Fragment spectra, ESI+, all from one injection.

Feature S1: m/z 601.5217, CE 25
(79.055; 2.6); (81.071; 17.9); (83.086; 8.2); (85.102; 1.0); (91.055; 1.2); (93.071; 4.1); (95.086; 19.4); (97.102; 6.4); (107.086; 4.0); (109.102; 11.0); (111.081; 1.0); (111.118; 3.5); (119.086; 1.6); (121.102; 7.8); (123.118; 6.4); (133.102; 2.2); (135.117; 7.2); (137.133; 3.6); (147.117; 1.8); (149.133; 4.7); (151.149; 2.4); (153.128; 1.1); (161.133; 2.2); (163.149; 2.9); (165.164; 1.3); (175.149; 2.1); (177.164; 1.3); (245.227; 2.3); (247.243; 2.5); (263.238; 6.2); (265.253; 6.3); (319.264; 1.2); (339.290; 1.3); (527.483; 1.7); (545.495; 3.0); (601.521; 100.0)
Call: Ion C39H69O4+, likely [M+H-H2O]+ of C39H70O5; structure open. Class: Glycerolipids. It comes off at 16.8 min.
Fragment ions: 601.521: precursor | 247.243: C18H31+ | 175.149: C13H19+ | 165.164: C12H21+ | 163.149: C12H19+ | 161.133: C12H17+ | 153.128: C10H17O+ | 151.149: C11H19+ | 149.133: C11H17+ | 147.117: C11H15+ | 137.133: C10H17+ | 135.117: C10H15+ | 133.102: C10H13+ | 123.118: C9H15+ | 121.102: C9H13+ | 119.086: C9H11+ | 111.118: C8H15+ | 111.081: C7H11O+ | 109.102: C8H13+ | 107.086: C8H11+ | 97.102: C7H13+ | 95.086: C7H11+ | 93.071: C7H9+ | 91.055: C7H7+ | 85.102: C6H13+ | 83.086: C6H11+ | 81.071: C6H9+ | 79.055: C6H7+

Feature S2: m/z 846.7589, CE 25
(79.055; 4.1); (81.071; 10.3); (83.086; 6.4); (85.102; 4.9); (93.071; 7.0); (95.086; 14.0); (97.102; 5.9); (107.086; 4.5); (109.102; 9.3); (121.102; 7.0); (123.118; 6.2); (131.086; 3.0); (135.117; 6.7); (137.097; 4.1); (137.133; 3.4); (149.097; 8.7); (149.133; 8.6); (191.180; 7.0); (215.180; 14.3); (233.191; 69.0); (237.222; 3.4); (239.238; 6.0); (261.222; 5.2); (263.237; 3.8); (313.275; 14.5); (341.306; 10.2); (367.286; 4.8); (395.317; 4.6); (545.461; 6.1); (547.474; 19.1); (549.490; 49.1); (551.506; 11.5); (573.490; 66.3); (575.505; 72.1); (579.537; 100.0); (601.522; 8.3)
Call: [M+NH4]+ of TG 50:3, C53H96O6 (rule-based lipid annotation). Sum composition; the individual chains are not resolved. It comes off at 16.8 min.
Fragment ions: 601.522: C39H69O4+ | 545.461: C35H61O4+ | 261.222: C18H29O+ | 233.191: C16H25O+ | 215.180: C16H23+ | 191.180: C14H23+ | 149.133: C11H17+ | 149.097: C10H13O+ | 137.097: C9H13O+ | 135.117: C10H15+ | 123.118: C9H15+ | 121.102: C9H13+ | 109.102: C8H13+ | 107.086: C8H11+ | 97.102: C7H13+ | 95.086: C7H11+ | 93.071: C7H9+ | 85.102: C6H13+ | 83.086: C6H11+ | 81.071: C6H9+ | 79.055: C6H7+

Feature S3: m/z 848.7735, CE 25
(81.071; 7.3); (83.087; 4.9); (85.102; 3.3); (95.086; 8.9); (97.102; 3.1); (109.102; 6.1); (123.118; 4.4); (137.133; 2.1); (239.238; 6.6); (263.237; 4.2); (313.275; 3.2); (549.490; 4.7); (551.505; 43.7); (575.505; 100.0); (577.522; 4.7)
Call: Level 3: TG 50:2 | C53H98O6 | [M+NH4]+. Sum composition; the individual chains are not resolved. It comes off at 16.8 min.
Fragment ions: 577.522: C37H69O4+ | 123.118: C9H15+ | 109.102: C8H13+ | 95.086: C7H11+ | 83.087: C6H11+ | 81.071: C6H9+

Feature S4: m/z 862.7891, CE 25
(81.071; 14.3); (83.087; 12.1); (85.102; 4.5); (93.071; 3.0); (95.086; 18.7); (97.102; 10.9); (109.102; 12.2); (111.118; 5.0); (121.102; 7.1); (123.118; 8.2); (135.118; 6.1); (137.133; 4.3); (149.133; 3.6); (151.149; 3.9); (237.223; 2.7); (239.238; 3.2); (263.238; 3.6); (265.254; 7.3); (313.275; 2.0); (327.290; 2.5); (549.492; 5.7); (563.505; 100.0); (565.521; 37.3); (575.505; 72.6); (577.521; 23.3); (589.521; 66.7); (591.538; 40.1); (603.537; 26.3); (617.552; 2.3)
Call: Level 3: TG 51:2 | C54H100O6 | [M+NH4]+. It comes off at 16.9 min.
Fragment ions: 591.538: C38H71O4+ | 549.492: C35H65O4+ | 265.254: C18H33O+ | 137.133: C10H17+ | 135.118: C10H15+ | 123.118: C9H15+ | 121.102: C9H13+ | 111.118: C8H15+ | 109.102: C8H13+ | 97.102: C7H13+ | 95.086: C7H11+ | 85.102: C6H13+ | 83.087: C6H11+ | 81.071: C6H9+

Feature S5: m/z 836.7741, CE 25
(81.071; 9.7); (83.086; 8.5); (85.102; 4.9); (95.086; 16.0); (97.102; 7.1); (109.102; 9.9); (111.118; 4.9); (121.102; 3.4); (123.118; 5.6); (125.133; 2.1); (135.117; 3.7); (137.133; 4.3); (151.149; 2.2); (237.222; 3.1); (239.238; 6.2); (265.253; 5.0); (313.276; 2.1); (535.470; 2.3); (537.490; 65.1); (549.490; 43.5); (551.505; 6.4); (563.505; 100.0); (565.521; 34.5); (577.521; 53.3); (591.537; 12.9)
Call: [M+NH4]+ of TG 49:1, C52H98O6 (rule-based lipid annotation). It comes off at 16.9 min.
Fragment ions: 591.537: C38H71O4+ | 537.490: C34H65O4+ | 239.238: C16H31O+ | 137.133: C10H17+ | 123.118: C9H15+ | 111.118: C8H15+ | 109.102: C8H13+ | 97.102: C7H13+ | 95.086: C7H11+ | 85.102: C6H13+ | 83.086: C6H11+ | 81.071: C6H9+

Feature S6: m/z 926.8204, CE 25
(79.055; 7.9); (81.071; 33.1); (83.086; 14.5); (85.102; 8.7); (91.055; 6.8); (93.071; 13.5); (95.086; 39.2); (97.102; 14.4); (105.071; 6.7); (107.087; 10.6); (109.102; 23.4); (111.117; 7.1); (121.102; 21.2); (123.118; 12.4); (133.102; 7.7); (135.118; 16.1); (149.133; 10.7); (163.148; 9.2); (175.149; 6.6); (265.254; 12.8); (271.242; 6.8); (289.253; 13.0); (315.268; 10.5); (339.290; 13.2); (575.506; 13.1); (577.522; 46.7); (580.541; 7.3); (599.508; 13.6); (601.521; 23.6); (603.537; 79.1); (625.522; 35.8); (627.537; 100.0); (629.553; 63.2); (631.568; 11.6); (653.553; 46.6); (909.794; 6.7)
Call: Level 3: TG 56:5 | C59H104O6 | [M+NH4]+. Sum composition; the individual chains are not resolved. It comes off at 16.9 min.
Fragment ions: 653.553: C43H73O4+ | 627.537: C41H71O4+ | 625.522: C41H69O4+ | 599.508: C39H67O4+ | 577.522: C37H69O4+ | 575.506: C37H67O4+ | 265.254: C18H33O+ | 175.149: C13H19+ | 149.133: C11H17+ | 135.118: C10H15+ | 133.102: C10H13+ | 123.118: C9H15+ | 121.102: C9H13+ | 111.117: C8H15+ | 109.102: C8H13+ | 107.087: C8H11+ | 105.071: C8H9+ | 97.102: C7H13+ | 95.086: C7H11+ | 93.071: C7H9+ | 91.055: C7H7+ | 85.102: C6H13+ | 83.086: C6H11+ | 81.071: C6H9+ | 79.055: C6H7+

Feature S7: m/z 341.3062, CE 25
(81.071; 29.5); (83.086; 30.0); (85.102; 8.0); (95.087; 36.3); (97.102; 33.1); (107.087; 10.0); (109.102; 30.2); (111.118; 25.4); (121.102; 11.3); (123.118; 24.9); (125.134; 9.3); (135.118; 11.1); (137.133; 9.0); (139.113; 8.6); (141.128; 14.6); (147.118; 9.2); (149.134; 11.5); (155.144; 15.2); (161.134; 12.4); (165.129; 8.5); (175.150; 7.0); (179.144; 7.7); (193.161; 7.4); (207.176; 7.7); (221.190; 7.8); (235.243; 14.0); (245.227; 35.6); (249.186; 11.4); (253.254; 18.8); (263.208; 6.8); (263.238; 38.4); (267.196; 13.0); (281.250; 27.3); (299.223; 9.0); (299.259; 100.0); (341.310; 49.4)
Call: Ion formula C21H41O3+; adduct and structure open. It comes off at 16.9 min.
Fragment ions: 341.310: precursor | 299.259: C18H35O3+ loss of C3H6 | 281.250: C18H33O2+ loss of C3H8O | 263.238: C18H31O+ loss of C3H10O2 | 253.254: C17H33O+ loss of C4H8O2 | 179.144: C12H19O+ | 175.150: C13H19+ | 165.129: C11H17O+ | 161.134: C12H17+ | 155.144: C10H19O+ | 149.134: C11H17+ | 147.118: C11H15+ | 141.128: C9H17O+ | 139.113: C9H15O+ | 137.133: C10H17+ | 135.118: C10H15+ | 125.134: C9H17+ | 123.118: C9H15+ | 121.102: C9H13+ | 111.118: C8H15+ | 109.102: C8H13+ | 107.087: C8H11+ | 97.102: C7H13+ | 95.087: C7H11+ | 85.102: C6H13+ | 83.086: C6H11+ | 81.071: C6H9+

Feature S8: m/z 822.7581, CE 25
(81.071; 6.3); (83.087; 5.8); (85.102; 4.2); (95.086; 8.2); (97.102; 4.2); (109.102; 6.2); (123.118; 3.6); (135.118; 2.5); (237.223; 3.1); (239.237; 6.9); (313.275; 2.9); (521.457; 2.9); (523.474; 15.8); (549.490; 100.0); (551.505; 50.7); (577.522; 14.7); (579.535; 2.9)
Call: Lipid: TG 48:1 (C51H96O6, [M+NH4]+). It comes off at 16.9 min.
Fragment ions: 577.522: C37H69O4+ | 109.102: C8H13+ | 97.102: C7H13+ | 95.086: C7H11+ | 85.102: C6H13+ | 83.087: C6H11+ | 81.071: C6H9+

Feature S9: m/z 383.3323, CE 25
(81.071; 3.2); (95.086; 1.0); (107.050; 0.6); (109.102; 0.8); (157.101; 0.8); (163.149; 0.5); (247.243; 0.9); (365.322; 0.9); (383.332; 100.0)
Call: Ion formula C27H43O+; adduct and structure open. Class: Steroids and steroid derivatives. It comes off at 16.9 min.
Fragment ions: 383.332: precursor | 163.149: C12H19+ | 109.102: C8H13+ | 107.050: C7H7O+ | 95.086: C7H11+ | 81.071: C6H9+

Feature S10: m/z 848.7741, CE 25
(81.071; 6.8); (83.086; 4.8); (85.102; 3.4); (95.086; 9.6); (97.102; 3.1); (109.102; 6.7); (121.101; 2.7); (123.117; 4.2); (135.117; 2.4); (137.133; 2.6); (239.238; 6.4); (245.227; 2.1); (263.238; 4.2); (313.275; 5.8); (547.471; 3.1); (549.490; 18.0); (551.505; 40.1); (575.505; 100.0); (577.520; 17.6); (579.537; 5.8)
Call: Lipid: TG 50:2 (C53H98O6, [M+NH4]+). It comes off at 16.9 min.
Fragment ions: 579.537: C37H71O4+ | 313.275: C19H37O3+ | 239.238: C16H31O+ | 123.117: C9H15+ | 109.102: C8H13+ | 95.086: C7H11+ | 83.086: C6H11+ | 81.071: C6H9+

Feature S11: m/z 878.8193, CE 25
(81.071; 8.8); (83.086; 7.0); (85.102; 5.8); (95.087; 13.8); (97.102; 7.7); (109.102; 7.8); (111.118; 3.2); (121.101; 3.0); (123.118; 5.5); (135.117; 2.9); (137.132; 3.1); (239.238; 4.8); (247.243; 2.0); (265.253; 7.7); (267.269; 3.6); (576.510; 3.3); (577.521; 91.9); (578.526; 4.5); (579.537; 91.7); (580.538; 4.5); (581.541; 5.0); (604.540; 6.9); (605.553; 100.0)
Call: Level 3: TG 52:1 | C55H104O6 | [M+NH4]+. It comes off at 17.0 min.
Fragment ions: 239.238: C16H31O+ | 123.118: C9H15+ | 109.102: C8H13+ | 97.102: C7H13+ | 95.087: C7H11+ | 85.102: C6H13+ | 83.086: C6H11+ | 81.071: C6H9+

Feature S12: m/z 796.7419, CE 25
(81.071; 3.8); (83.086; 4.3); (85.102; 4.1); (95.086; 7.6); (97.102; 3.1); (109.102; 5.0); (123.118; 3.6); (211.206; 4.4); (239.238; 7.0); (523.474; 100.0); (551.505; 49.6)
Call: triacylglycerol; TG 46:0; C49H94O6; [M+NH4]+. Sum composition; the individual chains are not resolved. It comes off at 17.0 min.
Fragment ions: 109.102: C8H13+ | 95.086: C7H11+ | 85.102: C6H13+ | 83.086: C6H11+

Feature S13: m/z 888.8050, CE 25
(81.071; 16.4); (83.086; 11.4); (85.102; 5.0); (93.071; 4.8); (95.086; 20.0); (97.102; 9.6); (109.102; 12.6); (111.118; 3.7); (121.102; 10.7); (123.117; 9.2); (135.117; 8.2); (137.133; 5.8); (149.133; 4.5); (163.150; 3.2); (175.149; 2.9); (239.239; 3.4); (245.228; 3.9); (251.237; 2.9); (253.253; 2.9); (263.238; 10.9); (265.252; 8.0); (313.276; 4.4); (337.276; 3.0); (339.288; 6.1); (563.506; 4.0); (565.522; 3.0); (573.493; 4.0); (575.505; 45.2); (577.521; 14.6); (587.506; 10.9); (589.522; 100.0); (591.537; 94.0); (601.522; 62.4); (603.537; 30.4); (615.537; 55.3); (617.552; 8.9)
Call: [M+NH4]+ of TG 53:3, C56H102O6 (rule-based lipid annotation). It comes off at 17.0 min.
Fragment ions: 601.522: C39H69O4+ | 589.522: C38H69O4+ | 577.521: C37H69O4+ | 563.506: C36H67O4+ | 313.276: C19H37O3+ | 149.133: C11H17+ | 137.133: C10H17+ | 123.117: C9H15+ | 121.102: C9H13+ | 109.102: C8H13+ | 97.102: C7H13+ | 95.086: C7H11+ | 93.071: C7H9+ | 85.102: C6H13+ | 83.086: C6H11+ | 81.071: C6H9+

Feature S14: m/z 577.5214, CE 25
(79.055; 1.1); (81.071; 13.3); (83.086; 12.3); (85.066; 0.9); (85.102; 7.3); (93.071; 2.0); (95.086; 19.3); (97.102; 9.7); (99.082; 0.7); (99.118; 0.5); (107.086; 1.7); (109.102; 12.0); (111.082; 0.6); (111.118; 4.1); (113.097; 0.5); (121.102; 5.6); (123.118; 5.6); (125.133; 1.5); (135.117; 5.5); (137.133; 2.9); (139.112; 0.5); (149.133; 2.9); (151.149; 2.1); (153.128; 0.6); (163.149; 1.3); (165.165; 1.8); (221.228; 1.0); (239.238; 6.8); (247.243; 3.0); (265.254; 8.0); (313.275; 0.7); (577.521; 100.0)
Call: Ion formula C37H69O4+; adduct and structure open. It comes off at 17.0 min.
Fragment ions: 577.521: precursor | 247.243: C18H31+ | 221.228: C16H29+ | 165.165: C12H21+ | 163.149: C12H19+ | 151.149: C11H19+ | 149.133: C11H17+ | 137.133: C10H17+ | 135.117: C10H15+ | 125.133: C9H17+ | 123.118: C9H15+ | 121.102: C9H13+ | 111.118: C8H15+ | 109.102: C8H13+ | 107.086: C8H11+ | 97.102: C7H13+ | 95.086: C7H11+ | 93.071: C7H9+ | 85.102: C6H13+ | 85.066: C5H9O+ | 83.086: C6H11+ | 81.071: C6H9+ | 79.055: C6H7+

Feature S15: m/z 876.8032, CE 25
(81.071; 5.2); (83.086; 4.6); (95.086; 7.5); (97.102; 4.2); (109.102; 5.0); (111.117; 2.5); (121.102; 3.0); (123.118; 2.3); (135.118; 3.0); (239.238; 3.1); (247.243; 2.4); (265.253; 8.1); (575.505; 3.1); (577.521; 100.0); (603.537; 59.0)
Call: Level 3: TG 52:2 | C55H102O6 | [M+NH4]+. Sum composition; the individual chains are not resolved. It comes off at 17.1 min.
Fragment ions: 109.102: C8H13+ | 97.102: C7H13+ | 95.086: C7H11+ | 83.086: C6H11+ | 81.071: C6H9+

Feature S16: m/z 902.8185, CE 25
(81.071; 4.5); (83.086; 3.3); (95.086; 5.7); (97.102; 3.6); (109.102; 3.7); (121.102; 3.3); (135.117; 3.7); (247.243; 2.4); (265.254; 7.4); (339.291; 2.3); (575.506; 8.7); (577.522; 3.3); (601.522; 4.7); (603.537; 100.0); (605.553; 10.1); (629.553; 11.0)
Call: [M+NH4]+ of TG 54:3, C57H104O6 (rule-based lipid annotation). It comes off at 17.1 min.
Fragment ions: 629.553: C41H73O4+ | 605.553: C39H73O4+ | 601.522: C39H69O4+ | 575.506: C37H67O4+ | 95.086: C7H11+ | 81.071: C6H9+

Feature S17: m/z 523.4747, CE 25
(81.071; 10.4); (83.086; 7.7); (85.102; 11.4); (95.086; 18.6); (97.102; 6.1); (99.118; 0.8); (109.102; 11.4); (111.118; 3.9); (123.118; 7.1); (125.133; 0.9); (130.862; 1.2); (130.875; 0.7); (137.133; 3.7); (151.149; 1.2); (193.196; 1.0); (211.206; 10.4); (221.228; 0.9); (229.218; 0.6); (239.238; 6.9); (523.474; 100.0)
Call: Tentative composition C33H63O4+. It comes off at 17.1 min.
Fragment ions: 523.474: precursor | 221.228: C16H29+ | 211.206: C14H27O+ | 193.196: C14H25+ | 151.149: C11H19+ | 137.133: C10H17+ | 125.133: C9H17+ | 123.118: C9H15+ | 111.118: C8H15+ | 109.102: C8H13+ | 99.118: C7H15+ | 97.102: C7H13+ | 95.086: C7H11+ | 85.102: C6H13+ | 83.086: C6H11+ | 81.071: C6H9+

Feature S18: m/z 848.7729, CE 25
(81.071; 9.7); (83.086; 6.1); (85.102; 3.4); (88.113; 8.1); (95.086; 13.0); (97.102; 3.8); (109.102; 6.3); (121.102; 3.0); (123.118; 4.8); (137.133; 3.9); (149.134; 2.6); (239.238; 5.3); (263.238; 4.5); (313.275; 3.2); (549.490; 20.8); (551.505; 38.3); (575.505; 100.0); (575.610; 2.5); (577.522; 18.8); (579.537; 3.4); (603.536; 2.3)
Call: Lipid: TG 50:2 (C53H98O6, [M+NH4]+). It comes off at 17.1 min.
Fragment ions: 577.522: C37H69O4+ | 549.490: C35H65O4+ | 263.238: C18H31O+ | 123.118: C9H15+ | 109.102: C8H13+ | 95.086: C7H11+ | 88.113: C5H14N+ | 83.086: C6H11+ | 81.071: C6H9+

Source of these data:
Sample origin: Mus musculus
Mass spectrometer: Thermo Q Exactive Plus Orbitrap
Time: 16 weeks
Method: positive mode, reversed phase C18
Material: liver
Treatment: normal diet
Genotype: LBP overexpression knock-in (LBP KI/KI)
Run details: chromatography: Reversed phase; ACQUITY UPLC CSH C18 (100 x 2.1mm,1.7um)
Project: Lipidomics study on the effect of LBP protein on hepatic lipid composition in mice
